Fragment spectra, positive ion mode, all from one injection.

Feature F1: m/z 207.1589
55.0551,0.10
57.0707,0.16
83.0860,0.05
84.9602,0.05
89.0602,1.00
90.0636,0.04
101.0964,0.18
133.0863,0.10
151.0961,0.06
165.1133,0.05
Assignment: Fragments: 101.0964 C6H13O+, 89.0602 C4H9O2+. The ion is C10H23O4+. Class: Organooxygen compounds. (p = 1.00). Retention time: 688 s.

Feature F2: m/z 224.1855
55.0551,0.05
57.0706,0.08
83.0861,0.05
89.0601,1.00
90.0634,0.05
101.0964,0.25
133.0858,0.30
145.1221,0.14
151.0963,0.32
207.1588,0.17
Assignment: Assigned ions: 207.1588 C10H23O4+, 151.0963 C6H15O4+, 145.1221 C8H17O2+, 101.0964 C6H13O+, 89.0601 C4H9O2+, 57.0706 C4H9+. Best structure, with high confidence: Triethylene glycol monobutyl ether, CCCCOCCOCCOCCO (C10H22O4, [M+NH4]+). Class: Organooxygen compounds. (p = 0.98). Retention time: 684 s.
Possible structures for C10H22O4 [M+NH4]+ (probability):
  98% Triethylene glycol monobutyl ether, CCCCOCCOCCOCCO
  2% other

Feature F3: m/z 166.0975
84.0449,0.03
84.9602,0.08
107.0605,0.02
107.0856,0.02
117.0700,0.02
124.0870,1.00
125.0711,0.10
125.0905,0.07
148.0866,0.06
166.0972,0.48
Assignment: Assigned ions: 148.0866 C8H10N3+, 125.0711 C6H9N2O+, 124.0870 C6H10N3+. Ion C8H12N3O+, likely [M+H]+ of C8H11N3O; structure open. Class: Organonitrogen compounds. (p = 0.99). Retention time: 646 s.
Possible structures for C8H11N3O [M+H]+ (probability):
  5% N-(4,6-dimethylpyrimidin-2-yl)acetamide, CC(=O)Nc1nc(C)cc(C)n1
  5% N-(2,5-dimethylpyrimidin-4-yl)acetamide, CC(=O)Nc1nc(C)ncc1C (in silico)
  90% other

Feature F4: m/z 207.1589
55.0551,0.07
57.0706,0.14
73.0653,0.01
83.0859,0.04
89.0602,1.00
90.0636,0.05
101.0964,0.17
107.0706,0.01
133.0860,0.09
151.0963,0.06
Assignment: Peaks explained: 133.0860 C6H13O3+, 101.0964 C6H13O+, 89.0602 C4H9O2+, 57.0706 C4H9+. The ion is C10H23O4+. Class: Organooxygen compounds. (p = 1.00). Retention time: 686 s.

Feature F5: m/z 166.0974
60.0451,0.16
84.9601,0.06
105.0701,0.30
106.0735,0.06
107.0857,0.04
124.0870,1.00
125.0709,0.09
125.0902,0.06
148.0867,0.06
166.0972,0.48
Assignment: Peaks explained: 148.0867 C8H10N3+, 125.0709 C6H9N2O+, 124.0870 C6H10N3+, 60.0451 C2H6NO+. Ion C8H12N3O+, likely [M+H]+ of C8H11N3O; structure open. Class: Organonitrogen compounds. (p = 0.93). Retention time: 684 s.

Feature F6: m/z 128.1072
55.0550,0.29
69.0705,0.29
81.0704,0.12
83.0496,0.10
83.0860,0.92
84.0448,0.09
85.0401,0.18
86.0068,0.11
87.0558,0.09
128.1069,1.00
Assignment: Fragments: 83.0860 C6H11+, 81.0704 C6H9+, 69.0705 C5H9+, 55.0550 C4H7+. The ion is C7H14NO+. (p = 0.99). Retention time: 662 s.

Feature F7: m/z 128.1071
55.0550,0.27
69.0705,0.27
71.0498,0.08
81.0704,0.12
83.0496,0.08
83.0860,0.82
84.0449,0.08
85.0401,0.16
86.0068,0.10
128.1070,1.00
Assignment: Assigned ions: 83.0860 C6H11+, 69.0705 C5H9+, 55.0550 C4H7+. The ion is C7H14NO+. (p = 0.99). Retention time: 661 s.

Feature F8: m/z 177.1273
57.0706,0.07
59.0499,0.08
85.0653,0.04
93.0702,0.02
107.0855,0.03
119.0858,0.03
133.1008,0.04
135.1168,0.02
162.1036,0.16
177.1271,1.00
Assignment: Fragment formulas: 133.1008 C10H13+, 119.0858 C9H11+, 107.0855 C8H11+, 85.0653 C5H9O+, 59.0499 C3H7O+, 57.0706 C4H9+. The ion is C12H17O+. (p = 1.00). Retention time: 681 s.

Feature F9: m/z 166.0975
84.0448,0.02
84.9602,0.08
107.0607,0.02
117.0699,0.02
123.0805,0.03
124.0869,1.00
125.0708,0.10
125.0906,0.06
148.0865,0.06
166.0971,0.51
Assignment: Fragments: 125.0708 C6H9N2O+, 124.0869 C6H10N3+. Ion C8H12N3O+, likely [M+H]+ of C8H11N3O; structure open. Class: Organonitrogen compounds. (p = 0.99). Retention time: 633 s.
Possible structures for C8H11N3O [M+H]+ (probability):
  5% N-(4,6-dimethylpyrimidin-2-yl)acetamide, CC(=O)Nc1nc(C)cc(C)n1
  5% N-(2,5-dimethylpyrimidin-4-yl)acetamide, CC(=O)Nc1nc(C)ncc1C (in silico)
  90% other

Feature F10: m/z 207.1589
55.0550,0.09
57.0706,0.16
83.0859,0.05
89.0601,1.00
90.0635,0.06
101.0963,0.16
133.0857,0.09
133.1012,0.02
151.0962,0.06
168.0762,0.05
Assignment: Peaks explained: 101.0963 C6H13O+, 89.0601 C4H9O2+, 57.0706 C4H9+. The ion is C10H23O4+. Class: Organooxygen compounds. (p = 1.00). Retention time: 685 s.

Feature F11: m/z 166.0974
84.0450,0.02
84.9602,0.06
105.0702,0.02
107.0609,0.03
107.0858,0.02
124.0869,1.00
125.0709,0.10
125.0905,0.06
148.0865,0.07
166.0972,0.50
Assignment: Ion C8H12N3O+, likely [M+H]+ of C8H11N3O; structure open. Class: Organonitrogen compounds. (p = 0.99). Retention time: 675 s.
Possible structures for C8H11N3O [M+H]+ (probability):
  5% N-(4,6-dimethylpyrimidin-2-yl)acetamide, CC(=O)Nc1nc(C)cc(C)n1
  5% N-(2,5-dimethylpyrimidin-4-yl)acetamide, CC(=O)Nc1nc(C)ncc1C (in silico)
  90% other

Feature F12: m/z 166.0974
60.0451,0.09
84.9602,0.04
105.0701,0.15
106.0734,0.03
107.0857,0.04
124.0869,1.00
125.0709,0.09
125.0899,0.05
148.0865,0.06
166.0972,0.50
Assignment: Assigned ions: 125.0709 C6H9N2O+, 124.0869 C6H10N3+. Ion C8H12N3O+, likely [M+H]+ of C8H11N3O; structure open. Class: Organonitrogen compounds. (p = 0.94). Retention time: 683 s.

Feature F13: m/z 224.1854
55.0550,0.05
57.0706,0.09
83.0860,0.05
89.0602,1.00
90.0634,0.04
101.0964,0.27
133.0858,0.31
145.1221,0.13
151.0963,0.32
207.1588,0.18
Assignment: Main product ions: 151.0963 C6H15O4+, 89.0602 C4H9O2+. Best structure, with high confidence: Triethylene glycol monobutyl ether, CCCCOCCOCCOCCO (C10H22O4, [M+NH4]+). Class: Organooxygen compounds. (p = 0.98). Retention time: 683 s.
Possible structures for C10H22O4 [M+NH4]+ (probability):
  98% Triethylene glycol monobutyl ether, CCCCOCCOCCOCCO
  2% other

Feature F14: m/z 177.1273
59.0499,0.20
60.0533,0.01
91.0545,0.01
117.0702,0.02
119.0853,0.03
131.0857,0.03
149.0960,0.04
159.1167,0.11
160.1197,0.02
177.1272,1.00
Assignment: Fragments: 159.1167 C12H15+, 59.0499 C3H7O+. The ion is C12H17O+. (p = 1.00). Retention time: 688 s.

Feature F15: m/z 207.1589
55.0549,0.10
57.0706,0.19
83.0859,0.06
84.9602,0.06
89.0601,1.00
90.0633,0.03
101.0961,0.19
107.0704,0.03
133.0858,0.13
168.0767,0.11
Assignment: Fragment formulas: 133.0858 C6H13O3+, 101.0961 C6H13O+, 89.0601 C4H9O2+, 57.0706 C4H9+. The ion is C10H23O4+. Class: Organooxygen compounds. (p = 1.00). Retention time: 688 s.

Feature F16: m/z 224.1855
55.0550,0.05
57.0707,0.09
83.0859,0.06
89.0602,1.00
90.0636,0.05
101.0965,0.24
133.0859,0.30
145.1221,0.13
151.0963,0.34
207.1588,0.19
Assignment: Fragment formulas: 151.0963 C6H15O4+, 101.0965 C6H13O+, 89.0602 C4H9O2+. Best structure, with high confidence: Triethylene glycol monobutyl ether, CCCCOCCOCCOCCO (C10H22O4, [M+NH4]+). Class: Organooxygen compounds. (p = 0.98). Retention time: 688 s.
Possible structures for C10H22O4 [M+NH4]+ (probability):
  98% Triethylene glycol monobutyl ether, CCCCOCCOCCOCCO
  2% other

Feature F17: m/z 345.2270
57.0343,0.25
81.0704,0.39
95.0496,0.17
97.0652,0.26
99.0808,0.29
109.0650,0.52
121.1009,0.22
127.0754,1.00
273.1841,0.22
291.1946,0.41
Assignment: Fragment formulas: 127.0754 C7H11O2+, 109.0650 C7H9O+, 99.0808 C6H11O+, 81.0704 C6H9+. Ion C18H33O6+, likely [M+H]+ of C18H32O6; structure open. (p = 0.90). Retention time: 636 s.

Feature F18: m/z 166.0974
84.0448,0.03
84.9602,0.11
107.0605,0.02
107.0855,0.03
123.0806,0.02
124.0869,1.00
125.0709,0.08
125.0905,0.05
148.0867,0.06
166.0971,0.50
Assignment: Main product ions: 148.0867 C8H10N3+, 125.0709 C6H9N2O+, 124.0869 C6H10N3+. Ion C8H12N3O+, likely [M+H]+ of C8H11N3O; structure open. Class: Organonitrogen compounds. (p = 0.98). Retention time: 620 s.
Possible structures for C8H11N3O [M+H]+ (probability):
  5% N-(4,6-dimethylpyrimidin-2-yl)acetamide, CC(=O)Nc1nc(C)cc(C)n1
  5% N-(2,5-dimethylpyrimidin-4-yl)acetamide, CC(=O)Nc1nc(C)ncc1C (in silico)
  90% other

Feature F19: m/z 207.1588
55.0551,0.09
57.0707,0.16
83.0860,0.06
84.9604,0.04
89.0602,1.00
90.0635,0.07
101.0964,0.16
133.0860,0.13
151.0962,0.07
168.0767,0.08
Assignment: Peaks explained: 101.0964 C6H13O+, 89.0602 C4H9O2+, 57.0707 C4H9+. The ion is C10H23O4+. Class: Organooxygen compounds. (p = 1.00). Retention time: 686 s.

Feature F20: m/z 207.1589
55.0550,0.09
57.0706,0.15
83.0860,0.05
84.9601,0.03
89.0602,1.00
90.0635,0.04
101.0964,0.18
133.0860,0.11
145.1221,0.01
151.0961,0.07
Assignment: The ion is C10H23O4+. Class: Organooxygen compounds. (p = 1.00). Retention time: 684 s.

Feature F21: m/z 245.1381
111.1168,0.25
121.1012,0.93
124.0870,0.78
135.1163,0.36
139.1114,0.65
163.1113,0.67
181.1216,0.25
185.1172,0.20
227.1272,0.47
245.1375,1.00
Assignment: Assigned ions: 163.1113 C11H15O+, 121.1012 C9H13+. Ion C12H21O5+, likely [M+H]+ of C12H20O5; structure open. (p = 0.91). Retention time: 679 s.
Possible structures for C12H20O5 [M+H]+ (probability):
  8% Pandangolide 1a, CC1CCCCCC(O)C(=O)C(O)CC(=O)O1
  5% 6-[5-(carboxymethyl)oxolan-2-yl]hexanoic acid, O=C(O)CCCCCC1CCC(CC(=O)O)O1
  3% O=C(O)CCCCCCCC1OC(=O)CC1O
  84% other

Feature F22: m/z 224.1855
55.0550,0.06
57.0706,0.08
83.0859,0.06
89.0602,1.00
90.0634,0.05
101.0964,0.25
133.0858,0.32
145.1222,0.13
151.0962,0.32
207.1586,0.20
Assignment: Assigned ions: 207.1586 C10H23O4+, 151.0962 C6H15O4+, 145.1222 C8H17O2+, 101.0964 C6H13O+, 89.0602 C4H9O2+, 57.0706 C4H9+. Best structure, with high confidence: Triethylene glycol monobutyl ether, CCCCOCCOCCOCCO (C10H22O4, [M+NH4]+). Class: Organooxygen compounds. (p = 0.98). Retention time: 685 s.
Possible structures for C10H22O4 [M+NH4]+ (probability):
  98% Triethylene glycol monobutyl ether, CCCCOCCOCCOCCO
  2% other

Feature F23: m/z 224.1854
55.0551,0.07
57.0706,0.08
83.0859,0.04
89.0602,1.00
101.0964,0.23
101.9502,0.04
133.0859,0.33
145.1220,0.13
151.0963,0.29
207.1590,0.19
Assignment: Fragment formulas: 207.1590 C10H23O4+, 151.0963 C6H15O4+, 145.1220 C8H17O2+, 101.0964 C6H13O+, 89.0602 C4H9O2+, 57.0706 C4H9+. Best structure, with high confidence: Triethylene glycol monobutyl ether, CCCCOCCOCCOCCO (C10H22O4, [M+NH4]+). Class: Organooxygen compounds. (p = 0.98). Retention time: 687 s.
Possible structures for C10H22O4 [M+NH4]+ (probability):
  98% Triethylene glycol monobutyl ether, CCCCOCCOCCOCCO
  2% other

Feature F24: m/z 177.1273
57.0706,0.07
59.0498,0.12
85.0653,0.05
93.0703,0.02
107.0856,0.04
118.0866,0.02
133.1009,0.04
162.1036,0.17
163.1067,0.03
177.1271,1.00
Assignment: Fragment formulas: 133.1009 C10H13+, 85.0653 C5H9O+, 59.0498 C3H7O+, 57.0706 C4H9+. The ion is C12H17O+. (p = 0.94). Retention time: 683 s.

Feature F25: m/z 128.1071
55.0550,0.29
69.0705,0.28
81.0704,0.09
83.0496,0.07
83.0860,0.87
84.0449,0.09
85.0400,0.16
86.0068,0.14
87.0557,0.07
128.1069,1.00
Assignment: Fragments: 83.0860 C6H11+, 55.0550 C4H7+. The ion is C7H14NO+. (p = 0.99). Retention time: 659 s.

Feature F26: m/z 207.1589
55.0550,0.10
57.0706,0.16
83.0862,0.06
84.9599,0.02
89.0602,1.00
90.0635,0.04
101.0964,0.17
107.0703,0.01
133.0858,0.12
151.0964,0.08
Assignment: The ion is C10H23O4+. Class: Organooxygen compounds. (p = 1.00). Retention time: 685 s.

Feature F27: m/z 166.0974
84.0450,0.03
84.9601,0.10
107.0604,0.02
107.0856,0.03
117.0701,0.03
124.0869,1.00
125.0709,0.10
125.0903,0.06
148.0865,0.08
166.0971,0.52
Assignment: Main product ions: 148.0865 C8H10N3+, 125.0709 C6H9N2O+, 124.0869 C6H10N3+. Ion C8H12N3O+, likely [M+H]+ of C8H11N3O; structure open. Class: Organonitrogen compounds. (p = 0.98). Retention time: 627 s.
Possible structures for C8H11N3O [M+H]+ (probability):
  5% N-(4,6-dimethylpyrimidin-2-yl)acetamide, CC(=O)Nc1nc(C)cc(C)n1
  5% N-(2,5-dimethylpyrimidin-4-yl)acetamide, CC(=O)Nc1nc(C)ncc1C (in silico)
  90% other

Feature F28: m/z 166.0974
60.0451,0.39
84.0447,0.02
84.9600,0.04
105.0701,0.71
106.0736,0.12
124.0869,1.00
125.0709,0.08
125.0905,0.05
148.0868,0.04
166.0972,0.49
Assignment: Fragments: 124.0869 C6H10N3+, 60.0451 C2H6NO+. Ion C8H12N3O+, likely [M+H]+ of C8H11N3O; structure open. Class: Organonitrogen compounds. (p = 0.93). Retention time: 687 s.

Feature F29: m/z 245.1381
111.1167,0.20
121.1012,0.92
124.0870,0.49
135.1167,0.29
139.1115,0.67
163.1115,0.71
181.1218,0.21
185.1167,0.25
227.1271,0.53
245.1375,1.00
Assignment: Main product ions: 185.1167 C10H17O3+, 181.1218 C11H17O2+, 163.1115 C11H15O+, 139.1115 C9H15O+, 135.1167 C10H15+, 121.1012 C9H13+. Ion C12H21O5+, likely [M+H]+ of C12H20O5; structure open. (p = 0.92). Retention time: 677 s.
Possible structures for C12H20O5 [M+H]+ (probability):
  8% Pandangolide 1a, CC1CCCCCC(O)C(=O)C(O)CC(=O)O1
  5% 6-[5-(carboxymethyl)oxolan-2-yl]hexanoic acid, O=C(O)CCCCCC1CCC(CC(=O)O)O1
  3% O=C(O)CCCCCCCC1OC(=O)CC1O
  84% other

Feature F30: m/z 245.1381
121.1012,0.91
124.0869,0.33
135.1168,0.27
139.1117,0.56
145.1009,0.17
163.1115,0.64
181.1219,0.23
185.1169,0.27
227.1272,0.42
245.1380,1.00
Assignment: Main product ions: 185.1169 C10H17O3+, 181.1219 C11H17O2+, 163.1115 C11H15O+, 139.1117 C9H15O+, 135.1168 C10H15+, 121.1012 C9H13+. Ion C12H21O5+, likely [M+H]+ of C12H20O5; structure open. (p = 0.93). Retention time: 676 s.
Possible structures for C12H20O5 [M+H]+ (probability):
  8% Pandangolide 1a, CC1CCCCCC(O)C(=O)C(O)CC(=O)O1
  5% 6-[5-(carboxymethyl)oxolan-2-yl]hexanoic acid, O=C(O)CCCCCC1CCC(CC(=O)O)O1
  3% O=C(O)CCCCCCCC1OC(=O)CC1O
  84% other

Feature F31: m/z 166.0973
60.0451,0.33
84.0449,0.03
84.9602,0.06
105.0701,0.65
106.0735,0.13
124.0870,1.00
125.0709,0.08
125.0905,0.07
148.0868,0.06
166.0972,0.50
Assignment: Fragment formulas: 125.0709 C6H9N2O+, 124.0870 C6H10N3+, 60.0451 C2H6NO+. Ion C8H12N3O+, likely [M+H]+ of C8H11N3O; structure open. Class: Organonitrogen compounds. (p = 0.93). Retention time: 686 s.

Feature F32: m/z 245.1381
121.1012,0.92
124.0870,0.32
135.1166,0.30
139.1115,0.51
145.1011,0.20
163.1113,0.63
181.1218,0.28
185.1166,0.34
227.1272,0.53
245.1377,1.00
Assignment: Assigned ions: 227.1272 C12H19O4+, 163.1113 C11H15O+, 121.1012 C9H13+. Ion C12H21O5+, likely [M+H]+ of C12H20O5; structure open. (p = 0.93). Retention time: 675 s.
Possible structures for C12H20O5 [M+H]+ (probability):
  8% Pandangolide 1a, CC1CCCCCC(O)C(=O)C(O)CC(=O)O1
  5% 6-[5-(carboxymethyl)oxolan-2-yl]hexanoic acid, O=C(O)CCCCCC1CCC(CC(=O)O)O1
  3% O=C(O)CCCCCCCC1OC(=O)CC1O
  84% other

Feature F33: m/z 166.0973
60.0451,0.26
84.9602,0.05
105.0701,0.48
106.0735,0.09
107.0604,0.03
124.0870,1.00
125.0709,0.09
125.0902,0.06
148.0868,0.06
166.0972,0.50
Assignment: Fragments: 148.0868 C8H10N3+, 125.0709 C6H9N2O+, 124.0870 C6H10N3+, 60.0451 C2H6NO+. Ion C8H12N3O+, likely [M+H]+ of C8H11N3O; structure open. Class: Organonitrogen compounds. (p = 0.93). Retention time: 685 s.

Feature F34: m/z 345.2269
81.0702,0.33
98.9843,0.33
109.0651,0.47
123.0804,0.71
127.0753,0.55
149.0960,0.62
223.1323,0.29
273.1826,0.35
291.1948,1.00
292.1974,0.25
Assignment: Peaks explained: 291.1948 C18H27O3+, 149.0960 C10H13O+, 127.0753 C7H11O2+, 123.0804 C8H11O+, 109.0651 C7H9O+, 81.0702 C6H9+. Ion C18H33O6+, likely [M+H]+ of C18H32O6; structure open. (p = 0.94). Retention time: 641 s.
Possible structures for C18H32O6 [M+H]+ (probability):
  10% delta14-9-PhytoF, CCC(O)C=CC(O)C1CC(O)C(CCCCCCCC(=O)O)O1
  5% delta14-10-PhytoF, CCC(O)C=CC1OC(C(O)CCCCCCCC(=O)O)CC1O
  5% FA 18:2+4O, CCC(O)C1CC(O)C(C=CC(O)CCCCCCCC(=O)O)O1
  80% other

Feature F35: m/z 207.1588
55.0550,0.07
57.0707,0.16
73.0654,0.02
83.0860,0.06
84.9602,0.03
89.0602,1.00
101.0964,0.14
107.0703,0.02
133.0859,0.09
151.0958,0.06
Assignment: Fragments: 133.0859 C6H13O3+, 101.0964 C6H13O+, 89.0602 C4H9O2+, 57.0707 C4H9+. The ion is C10H23O4+. Class: Organooxygen compounds. (p = 1.00). Retention time: 687 s.

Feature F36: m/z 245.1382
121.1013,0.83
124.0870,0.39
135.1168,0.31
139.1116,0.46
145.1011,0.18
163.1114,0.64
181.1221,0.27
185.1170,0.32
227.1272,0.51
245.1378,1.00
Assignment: Fragments: 163.1114 C11H15O+, 121.1013 C9H13+. Ion C12H21O5+, likely [M+H]+ of C12H20O5; structure open. (p = 0.93). Retention time: 674 s.
Possible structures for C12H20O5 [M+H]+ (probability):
  8% Pandangolide 1a, CC1CCCCCC(O)C(=O)C(O)CC(=O)O1
  5% 6-[5-(carboxymethyl)oxolan-2-yl]hexanoic acid, O=C(O)CCCCCC1CCC(CC(=O)O)O1
  3% O=C(O)CCCCCCCC1OC(=O)CC1O
  84% other

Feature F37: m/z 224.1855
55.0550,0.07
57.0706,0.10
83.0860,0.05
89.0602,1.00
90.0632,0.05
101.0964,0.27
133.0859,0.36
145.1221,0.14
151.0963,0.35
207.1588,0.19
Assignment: Fragments: 151.0963 C6H15O4+, 89.0602 C4H9O2+. Best structure, with high confidence: Triethylene glycol monobutyl ether, CCCCOCCOCCOCCO (C10H22O4, [M+NH4]+). Class: Organooxygen compounds. (p = 0.98). Retention time: 686 s.
Possible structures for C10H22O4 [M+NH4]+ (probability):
  98% Triethylene glycol monobutyl ether, CCCCOCCOCCOCCO
  2% other

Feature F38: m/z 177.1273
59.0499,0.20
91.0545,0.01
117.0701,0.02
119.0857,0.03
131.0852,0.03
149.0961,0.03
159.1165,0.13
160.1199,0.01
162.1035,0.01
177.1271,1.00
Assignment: Ion C12H17O+, likely [M+H]+ of C12H16O; structure open. (p = 0.84). Retention time: 687 s.

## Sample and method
Acquired on: Q Exactive
Preparation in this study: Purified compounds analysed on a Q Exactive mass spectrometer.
Run details: run type: standard; material: cyclotheonamide; method: Q Exactive
Title: Theonella swinhoei standards
